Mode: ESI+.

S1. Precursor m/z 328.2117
mz[70.0652] = 44 (C4H8N+)
mz[79.0541] = 78 (C6H7+)
mz[81.0696] = 83 (C6H9+)
mz[84.0806] = 42 (C5H10N+)
mz[85.0290] = 37 (C4H5O2+)
mz[91.0538] = 77 (C7H7+)
mz[93.0704] = 65 (C7H9+)
mz[95.0853] = 83 (C7H11+)
mz[96.0815] = 38 (C6H10N+)
mz[105.0694] = 60 (C8H9+)
mz[107.0855] = 39 (C8H11+)
mz[117.0691] = 38 (C9H9+)
mz[182.1532] = 38 (C11H20NO+ (loss of C6H10O4))
mz[292.1911] = 37 (C17H26NO3+ (loss of 2 H2O))
mz[310.2012] = 244 (C17H28NO4+ (loss of H2O))
mz[311.2040] = 47
mz[326.2335] = 43
mz[328.2124] = 999 (C17H30NO5+ precursor)
Assignment: Ion formula probably C17H30NO5+. It comes off at 5.2 min.

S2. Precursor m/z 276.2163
mz[81.0334] = 81 (C5H5O+ (loss of C9H25NO3))
mz[91.0536] = 46 (C7H7+ (loss of C7H23NO4))
mz[208.1693] = 535 (C13H22NO+ (loss of CH8O3))
mz[209.1740] = 78
mz[226.1800] = 999 (C13H24NO2+ (loss of CH6O2))
mz[227.1830] = 135
mz[258.2063] = 89 (C14H28NO3+ (loss of H2O))
mz[276.2157] = 50 (C14H30NO4+ precursor)
Assignment: Ion C14H30NO4+; neutral C14H29NO4, RDBE 1; structure open. It comes off at 4.3 min.

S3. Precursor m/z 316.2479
mz[81.0335] = 50 (C5H5O+)
mz[93.0697] = 45 (C7H9+)
mz[248.2006] = 449 (C16H26NO+ (loss of CH8O3))
mz[249.2042] = 77
mz[266.2112] = 999 (C16H28NO2+ (loss of CH6O2))
mz[267.2150] = 183
mz[298.2375] = 352 (C17H32NO3+ (loss of H2O))
mz[299.2411] = 68
Assignment: Ion formula C17H34NO4+; adduct and structure open. It comes off at 5.5 min.

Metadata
Species: Leucetta (sponge)
Extract: dichloromethane-methanol (1:1)
Setting: Solomon Islands
Method: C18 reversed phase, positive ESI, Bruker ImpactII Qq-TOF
Material: frozen sponge tissue
Title: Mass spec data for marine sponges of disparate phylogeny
